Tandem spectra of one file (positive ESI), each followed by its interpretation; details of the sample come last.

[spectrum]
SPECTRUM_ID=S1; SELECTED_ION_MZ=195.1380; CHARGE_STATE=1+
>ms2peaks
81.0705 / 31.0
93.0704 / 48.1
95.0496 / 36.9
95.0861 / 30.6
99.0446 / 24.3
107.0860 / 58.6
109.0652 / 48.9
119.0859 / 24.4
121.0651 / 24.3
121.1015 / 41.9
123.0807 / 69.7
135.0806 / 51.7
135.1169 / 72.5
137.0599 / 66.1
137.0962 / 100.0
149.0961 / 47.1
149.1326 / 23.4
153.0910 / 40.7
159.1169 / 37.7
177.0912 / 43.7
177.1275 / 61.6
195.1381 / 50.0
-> Ion formula C12H19O2+; adduct and structure open. Estimated probability 1.00. Retention time: 6.1 min.
Fragment ions: 81.0705 C6H9+ (loss of C6H10O2); 93.0704 C7H9+ (loss of C5H10O2); 95.0496 C6H7O+ (loss of C6H12O); 95.0861 C7H11+ (loss of C5H8O2); 99.0446 C5H7O2+ (loss of C7H12); 107.0860 C8H11+ (loss of C4H8O2); 109.0652 C7H9O+ (loss of C5H10O); 119.0859 C9H11+ (loss of C3H8O2); 121.0651 C8H9O+ (loss of C4H10O); 135.1169 C10H15+ (loss of C2H4O2); 137.0599 C8H9O2+ (loss of C4H10); 137.0962 C9H13O+ (loss of C3H6O); 149.0961 C10H13O+ (loss of C2H6O); 149.1326 C11H17+ (loss of CH2O2); 153.0910 C9H13O2+ (loss of C3H6); 159.1169 C12H15+ (loss of 2 H2O); 177.1275 C12H17O+ (loss of H2O); 195.1381 C12H19O2+ precursor

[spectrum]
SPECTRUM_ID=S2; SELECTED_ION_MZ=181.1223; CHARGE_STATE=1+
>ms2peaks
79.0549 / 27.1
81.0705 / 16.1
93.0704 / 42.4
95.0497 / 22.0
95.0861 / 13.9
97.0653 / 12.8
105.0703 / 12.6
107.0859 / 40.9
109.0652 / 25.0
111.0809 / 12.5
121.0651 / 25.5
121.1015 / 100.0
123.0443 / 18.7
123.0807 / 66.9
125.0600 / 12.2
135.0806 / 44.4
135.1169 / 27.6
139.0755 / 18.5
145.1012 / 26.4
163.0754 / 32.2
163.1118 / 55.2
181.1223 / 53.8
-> Ion formula C11H17O2+; adduct and structure open. Estimated probability 1.00. Retention time: 6.1 min.
Fragment ions: 79.0549 C6H7+ (loss of C5H10O2); 81.0705 C6H9+ (loss of C5H8O2); 93.0704 C7H9+ (loss of C4H8O2); 95.0497 C6H7O+ (loss of C5H10O); 95.0861 C7H11+ (loss of C4H6O2); 97.0653 C6H9O+ (loss of C5H8O); 105.0703 C8H9+ (loss of C3H8O2); 107.0859 C8H11+ (loss of C3H6O2); 109.0652 C7H9O+ (loss of C4H8O); 111.0809 C7H11O+ (loss of C4H6O); 121.0651 C8H9O+ (loss of C3H8O); 123.0443 C7H7O2+ (loss of C4H10); 125.0600 C7H9O2+ (loss of C4H8); 135.1169 C10H15+ (loss of CH2O2); 139.0755 C8H11O2+ (loss of C3H6); 145.1012 C11H13+ (loss of 2 H2O); 163.1118 C11H15O+ (loss of H2O); 181.1223 C11H17O2+ precursor

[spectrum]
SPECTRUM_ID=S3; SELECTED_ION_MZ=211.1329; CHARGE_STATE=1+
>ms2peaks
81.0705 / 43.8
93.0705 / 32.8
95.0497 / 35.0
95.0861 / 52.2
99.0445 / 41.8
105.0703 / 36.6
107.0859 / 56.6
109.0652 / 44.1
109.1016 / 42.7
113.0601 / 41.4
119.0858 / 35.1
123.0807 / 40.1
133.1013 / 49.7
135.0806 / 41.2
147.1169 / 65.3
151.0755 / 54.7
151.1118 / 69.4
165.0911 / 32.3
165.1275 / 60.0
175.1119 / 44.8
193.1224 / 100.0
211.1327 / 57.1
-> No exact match. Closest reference: Methyl jasmonate, CCC=CCC1C(=O)CCC1CC(=O)OC ([M+H]+ 225.1485), shifted by -14.0157 (-CH2). Ion C12H19O3+, neutral C12H18O3. The formula is firmer than the structure. Retention time: 6.1 min.
Fragment ions: 81.0705 C6H9+ (loss of C6H10O3); 93.0705 C7H9+ (loss of C5H10O3); 95.0497 C6H7O+ (loss of C6H12O2); 95.0861 C7H11+ (loss of C5H8O3); 105.0703 C8H9+ (loss of C4H10O3); 107.0859 C8H11+ (loss of C4H8O3); 109.0652 C7H9O+ (loss of C5H10O2); 109.1016 C8H13+ (loss of C4H6O3); 119.0858 C9H11+ (loss of C3H8O3); 133.1013 C10H13+ (loss of C2H6O3); 147.1169 C11H15+ (loss of CH2O2 + H2O); 151.0755 C9H11O2+ (loss of C3H8O); 151.1118 C10H15O+ (loss of C2H4O2); 165.0911 C10H13O2+ (loss of C2H6O); 165.1275 C11H17O+ (loss of CH2O2); 175.1119 C12H15O+ (loss of 2 H2O); 193.1224 C12H17O2+ (loss of H2O); 211.1327 C12H19O3+ precursor

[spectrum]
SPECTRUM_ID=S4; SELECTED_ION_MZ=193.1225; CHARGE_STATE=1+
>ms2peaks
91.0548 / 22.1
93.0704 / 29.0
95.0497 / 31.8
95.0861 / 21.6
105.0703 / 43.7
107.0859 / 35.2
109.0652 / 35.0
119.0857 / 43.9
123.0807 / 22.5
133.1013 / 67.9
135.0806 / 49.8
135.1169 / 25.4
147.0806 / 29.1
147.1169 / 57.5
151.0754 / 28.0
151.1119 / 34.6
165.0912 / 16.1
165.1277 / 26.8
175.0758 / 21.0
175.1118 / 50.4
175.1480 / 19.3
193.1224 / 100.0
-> Ion formula C12H17O2+; adduct and structure open. Estimated probability 1.00. Retention time: 6.1 min.
Fragment ions: 91.0548 C7H7+ (loss of C5H10O2); 93.0704 C7H9+ (loss of C5H8O2); 95.0497 C6H7O+ (loss of C6H10O); 95.0861 C7H11+ (loss of C5H6O2); 105.0703 C8H9+ (loss of C4H8O2); 107.0859 C8H11+ (loss of C4H6O2); 109.0652 C7H9O+ (loss of C5H8O); 119.0857 C9H11+ (loss of C3H6O2); 133.1013 C10H13+ (loss of C2H4O2); 135.1169 C10H15+ (loss of C2H2O2); 147.0806 C10H11O+ (loss of C2H6O); 147.1169 C11H15+ (loss of CH2O2); 151.0754 C9H11O2+ (loss of C3H6); 151.1119 C10H15O+ (loss of C2H2O); 165.0912 C10H13O2+ (loss of C2H4); 165.1277 C11H17O+ (loss of CO); 175.1118 C12H15O+ (loss of H2O); 193.1224 C12H17O2+ precursor

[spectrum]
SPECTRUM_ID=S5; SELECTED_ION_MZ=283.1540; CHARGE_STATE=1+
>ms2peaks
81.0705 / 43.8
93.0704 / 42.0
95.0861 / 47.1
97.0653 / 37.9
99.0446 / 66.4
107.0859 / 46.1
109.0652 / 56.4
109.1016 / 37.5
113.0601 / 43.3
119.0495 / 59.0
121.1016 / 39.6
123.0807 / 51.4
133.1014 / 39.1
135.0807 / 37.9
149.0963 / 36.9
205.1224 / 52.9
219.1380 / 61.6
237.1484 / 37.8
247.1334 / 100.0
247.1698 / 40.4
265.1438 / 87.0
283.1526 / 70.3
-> No confident match or formula. Retention time: 6.1 min.

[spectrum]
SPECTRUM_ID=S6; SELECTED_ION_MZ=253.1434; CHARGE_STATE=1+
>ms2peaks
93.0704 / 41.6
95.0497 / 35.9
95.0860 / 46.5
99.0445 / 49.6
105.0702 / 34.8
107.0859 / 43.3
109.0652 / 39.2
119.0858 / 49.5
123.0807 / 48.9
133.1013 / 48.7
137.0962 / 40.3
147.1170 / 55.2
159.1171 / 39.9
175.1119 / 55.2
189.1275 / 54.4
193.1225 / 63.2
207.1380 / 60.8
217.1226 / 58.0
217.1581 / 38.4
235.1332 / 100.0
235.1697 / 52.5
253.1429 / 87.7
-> Level 3: related to the [M+H-H2O]+ ion of artemisinin, CC1CCC2C(C)C(=O)OC3OC4(C)CCC1C32OO4, with -C (-12.0000 Da). Ion formula C14H21O4+. Treat the relationship as a lead only. Retention time: 6.2 min.
Fragment ions: 93.0704 C7H9+ (loss of C7H12O4); 95.0497 C6H7O+ (loss of C8H14O3); 95.0860 C7H11+ (loss of C7H10O4); 99.0445 C5H7O2+ (loss of C9H14O2); 105.0702 C8H9+ (loss of C6H12O4); 107.0859 C8H11+ (loss of C6H10O4); 109.0652 C7H9O+ (loss of C7H12O3); 119.0858 C9H11+ (loss of C5H10O4); 133.1013 C10H13+ (loss of C4H8O4); 137.0962 C9H13O+ (loss of C5H8O3); 147.1170 C11H15+ (loss of C3H6O4); 159.1171 C12H15+ (loss of C2H6O4); 175.1119 C12H15O+ (loss of C2H6O3); 189.1275 C13H17O+ (loss of CH2O2 + H2O); 193.1225 C12H17O2+ (loss of C2H4O2); 207.1380 C13H19O2+ (loss of CH2O2); 217.1226 C14H17O2+ (loss of 2 H2O); 235.1332 C14H19O3+ (loss of H2O); 253.1429 C14H21O4+ precursor

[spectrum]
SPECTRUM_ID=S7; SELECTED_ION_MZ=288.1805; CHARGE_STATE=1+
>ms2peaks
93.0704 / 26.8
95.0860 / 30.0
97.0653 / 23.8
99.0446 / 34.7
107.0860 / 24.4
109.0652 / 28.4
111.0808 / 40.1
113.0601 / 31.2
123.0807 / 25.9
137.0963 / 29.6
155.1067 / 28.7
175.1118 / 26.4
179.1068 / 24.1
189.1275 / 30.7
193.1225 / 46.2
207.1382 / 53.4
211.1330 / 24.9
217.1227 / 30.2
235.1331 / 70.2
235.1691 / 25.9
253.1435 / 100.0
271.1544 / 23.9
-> Ion formula C14H26NO5+; adduct and structure open. Estimated probability 1.00. Retention time: 6.2 min.
Fragment ions: 93.0704 C7H9+ (loss of C7H17NO5); 95.0860 C7H11+ (loss of C7H15NO5); 97.0653 C6H9O+ (loss of C8H17NO4); 99.0446 C5H7O2+ (loss of C9H19NO3); 107.0860 C8H11+ (loss of C6H15NO5); 109.0652 C7H9O+ (loss of C7H17NO4); 111.0808 C7H11O+ (loss of C7H15NO4); 113.0601 C6H9O2+ (loss of C8H17NO3); 137.0963 C9H13O+ (loss of C5H13NO4); 155.1067 C9H15O2+ (loss of C5H11NO3); 175.1118 C12H15O+ (loss of C2H11NO4); 179.1068 C11H15O2+ (loss of C3H11NO3); 189.1275 C13H17O+ (loss of CH9NO4); 193.1225 C12H17O2+ (loss of C2H9NO3); 207.1382 C13H19O2+ (loss of CH7NO3); 211.1330 C12H19O3+ (loss of C2H7NO2); 217.1227 C14H17O2+ (loss of H9NO3); 235.1331 C14H19O3+ (loss of 2 H2O + NH3); 253.1435 C14H21O4+ (loss of H2O + NH3); 271.1544 C14H23O5+ (loss of NH3)

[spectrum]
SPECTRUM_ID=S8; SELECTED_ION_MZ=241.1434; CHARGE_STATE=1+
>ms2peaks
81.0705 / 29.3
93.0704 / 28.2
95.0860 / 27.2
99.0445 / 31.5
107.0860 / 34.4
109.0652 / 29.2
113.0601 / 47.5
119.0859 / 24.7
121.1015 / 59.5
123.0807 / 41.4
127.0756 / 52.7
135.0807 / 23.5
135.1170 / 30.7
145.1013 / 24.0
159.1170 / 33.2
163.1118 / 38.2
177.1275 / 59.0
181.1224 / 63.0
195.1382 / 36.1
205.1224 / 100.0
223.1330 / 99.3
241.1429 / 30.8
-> Ion formula C13H21O4+; adduct and structure open. Estimated probability 1.00. Retention time: 6.2 min.
Fragment ions: 81.0705 C6H9+ (loss of C7H12O4); 93.0704 C7H9+ (loss of C6H12O4); 95.0860 C7H11+ (loss of C6H10O4); 99.0445 C5H7O2+ (loss of C8H14O2); 107.0860 C8H11+ (loss of C5H10O4); 109.0652 C7H9O+ (loss of C6H12O3); 113.0601 C6H9O2+ (loss of C7H12O2); 119.0859 C9H11+ (loss of C4H10O4); 127.0756 C7H11O2+ (loss of C6H10O2); 135.1170 C10H15+ (loss of C3H6O4); 145.1013 C11H13+ (loss of C2H8O4); 159.1170 C12H15+ (loss of CH6O4); 163.1118 C11H15O+ (loss of C2H6O3); 177.1275 C12H17O+ (loss of CH2O2 + H2O); 181.1224 C11H17O2+ (loss of C2H4O2); 195.1382 C12H19O2+ (loss of CH2O2); 205.1224 C13H17O2+ (loss of 2 H2O); 223.1330 C13H19O3+ (loss of H2O); 241.1429 C13H21O4+ precursor

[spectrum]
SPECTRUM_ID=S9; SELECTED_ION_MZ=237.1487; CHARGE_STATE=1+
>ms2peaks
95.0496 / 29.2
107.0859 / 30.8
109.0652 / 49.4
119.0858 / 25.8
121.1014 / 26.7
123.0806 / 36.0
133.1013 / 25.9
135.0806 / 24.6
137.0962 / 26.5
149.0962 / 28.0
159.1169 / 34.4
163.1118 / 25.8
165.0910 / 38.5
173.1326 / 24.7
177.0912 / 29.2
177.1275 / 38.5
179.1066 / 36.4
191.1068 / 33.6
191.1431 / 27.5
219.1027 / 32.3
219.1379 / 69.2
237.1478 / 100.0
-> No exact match. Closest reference: Dihydroartemisinin, CC1CCC2C(C)C(O)OC3OC4(C)CCC1C32OO4 ([M+H-2H2O]+ 249.1485), shifted by -12.0000 (-C). Ion formula C14H21O3+. Treat the relationship as a lead only. May be an in-source fragment of S5. Retention time: 6.2 min.
Fragment ions: 95.0496 C6H7O+ (loss of C8H14O2); 107.0859 C8H11+ (loss of C6H10O3); 109.0652 C7H9O+ (loss of C7H12O2); 119.0858 C9H11+ (loss of C5H10O3); 133.1013 C10H13+ (loss of C4H8O3); 137.0962 C9H13O+ (loss of C5H8O2); 149.0962 C10H13O+ (loss of C4H8O2); 159.1169 C12H15+ (loss of C2H6O3); 163.1118 C11H15O+ (loss of C3H6O2); 173.1326 C13H17+ (loss of CH2O2 + H2O); 177.1275 C12H17O+ (loss of C2H4O2); 179.1066 C11H15O2+ (loss of C3H6O); 191.1068 C12H15O2+ (loss of C2H6O); 191.1431 C13H19O+ (loss of CH2O2); 219.1379 C14H19O2+ (loss of H2O); 237.1478 C14H21O3+ precursor

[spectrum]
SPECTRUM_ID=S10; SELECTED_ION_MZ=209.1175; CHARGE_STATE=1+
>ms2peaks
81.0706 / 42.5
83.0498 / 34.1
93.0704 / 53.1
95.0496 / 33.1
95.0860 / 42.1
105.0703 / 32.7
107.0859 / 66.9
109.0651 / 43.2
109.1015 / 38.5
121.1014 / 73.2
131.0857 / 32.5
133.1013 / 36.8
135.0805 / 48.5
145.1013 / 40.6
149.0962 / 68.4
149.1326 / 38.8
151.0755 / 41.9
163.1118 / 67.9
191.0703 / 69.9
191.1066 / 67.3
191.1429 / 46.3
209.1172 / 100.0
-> Ion formula C12H17O3+; adduct and structure open. Estimated probability 0.99. Retention time: 6.2 min.
Fragment ions: 81.0706 C6H9+ (loss of C6H8O3); 83.0498 C5H7O+ (loss of C7H10O2); 93.0704 C7H9+ (loss of C5H8O3); 95.0496 C6H7O+ (loss of C6H10O2); 95.0860 C7H11+ (loss of C5H6O3); 105.0703 C8H9+ (loss of C4H8O3); 107.0859 C8H11+ (loss of C4H6O3); 109.0651 C7H9O+ (loss of C5H8O2); 109.1015 C8H13+ (loss of C4H4O3); 131.0857 C10H11+ (loss of C2H6O3); 133.1013 C10H13+ (loss of C2H4O3); 145.1013 C11H13+ (loss of CH2O2 + H2O); 149.0962 C10H13O+ (loss of C2H4O2); 151.0755 C9H11O2+ (loss of C3H6O); 163.1118 C11H15O+ (loss of CH2O2); 191.1066 C12H15O2+ (loss of H2O); 209.1172 C12H17O3+ precursor

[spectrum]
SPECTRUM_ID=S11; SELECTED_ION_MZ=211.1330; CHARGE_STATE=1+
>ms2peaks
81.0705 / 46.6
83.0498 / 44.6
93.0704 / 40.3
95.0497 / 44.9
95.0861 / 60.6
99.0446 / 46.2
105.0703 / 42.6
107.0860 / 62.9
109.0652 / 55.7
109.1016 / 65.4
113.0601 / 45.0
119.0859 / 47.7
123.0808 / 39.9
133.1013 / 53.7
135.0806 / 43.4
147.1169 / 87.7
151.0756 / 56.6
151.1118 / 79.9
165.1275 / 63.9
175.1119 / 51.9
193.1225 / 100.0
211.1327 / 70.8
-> Ion formula C12H19O3+; adduct and structure open. Estimated probability 1.00. Retention time: 6.2 min.
Fragment ions: 81.0705 C6H9+ (loss of C6H10O3); 83.0498 C5H7O+ (loss of C7H12O2); 93.0704 C7H9+ (loss of C5H10O3); 95.0497 C6H7O+ (loss of C6H12O2); 95.0861 C7H11+ (loss of C5H8O3); 99.0446 C5H7O2+ (loss of C7H12O); 105.0703 C8H9+ (loss of C4H10O3); 107.0860 C8H11+ (loss of C4H8O3); 109.0652 C7H9O+ (loss of C5H10O2); 109.1016 C8H13+ (loss of C4H6O3); 113.0601 C6H9O2+ (loss of C6H10O); 119.0859 C9H11+ (loss of C3H8O3); 133.1013 C10H13+ (loss of C2H6O3); 147.1169 C11H15+ (loss of CH2O2 + H2O); 151.0756 C9H11O2+ (loss of C3H8O); 151.1118 C10H15O+ (loss of C2H4O2); 165.1275 C11H17O+ (loss of CH2O2); 175.1119 C12H15O+ (loss of 2 H2O); 193.1225 C12H17O2+ (loss of H2O); 211.1327 C12H19O3+ precursor

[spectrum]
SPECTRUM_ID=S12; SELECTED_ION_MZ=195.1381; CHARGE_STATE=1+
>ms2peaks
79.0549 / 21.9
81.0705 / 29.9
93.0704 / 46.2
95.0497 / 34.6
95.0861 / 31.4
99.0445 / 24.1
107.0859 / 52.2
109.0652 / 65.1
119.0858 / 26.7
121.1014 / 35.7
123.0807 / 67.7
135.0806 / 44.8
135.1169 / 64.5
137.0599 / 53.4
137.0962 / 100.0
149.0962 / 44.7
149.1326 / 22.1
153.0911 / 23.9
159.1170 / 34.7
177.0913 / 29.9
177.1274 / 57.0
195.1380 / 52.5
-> Ion formula C12H19O2+; adduct and structure open. Estimated probability 1.00. Retention time: 6.2 min.
Fragment ions: 79.0549 C6H7+ (loss of C6H12O2); 81.0705 C6H9+ (loss of C6H10O2); 93.0704 C7H9+ (loss of C5H10O2); 95.0497 C6H7O+ (loss of C6H12O); 95.0861 C7H11+ (loss of C5H8O2); 99.0445 C5H7O2+ (loss of C7H12); 107.0859 C8H11+ (loss of C4H8O2); 109.0652 C7H9O+ (loss of C5H10O); 119.0858 C9H11+ (loss of C3H8O2); 135.1169 C10H15+ (loss of C2H4O2); 137.0599 C8H9O2+ (loss of C4H10); 137.0962 C9H13O+ (loss of C3H6O); 149.0962 C10H13O+ (loss of C2H6O); 149.1326 C11H17+ (loss of CH2O2); 153.0911 C9H13O2+ (loss of C3H6); 159.1170 C12H15+ (loss of 2 H2O); 177.1274 C12H17O+ (loss of H2O); 195.1380 C12H19O2+ precursor

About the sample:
Source given for the study: Lingulodinium
MS platform: Q Exactive
Sample metadata: material: sea spray aerosol (PPL extracted); setting: coastal pier, red tide bloom; method: positive mode
Study: Environmental Metabolomics from Red Tide, Spring 2020 at Scripps Pier (San Diego, Southern California), TOM + SSA
MassIVE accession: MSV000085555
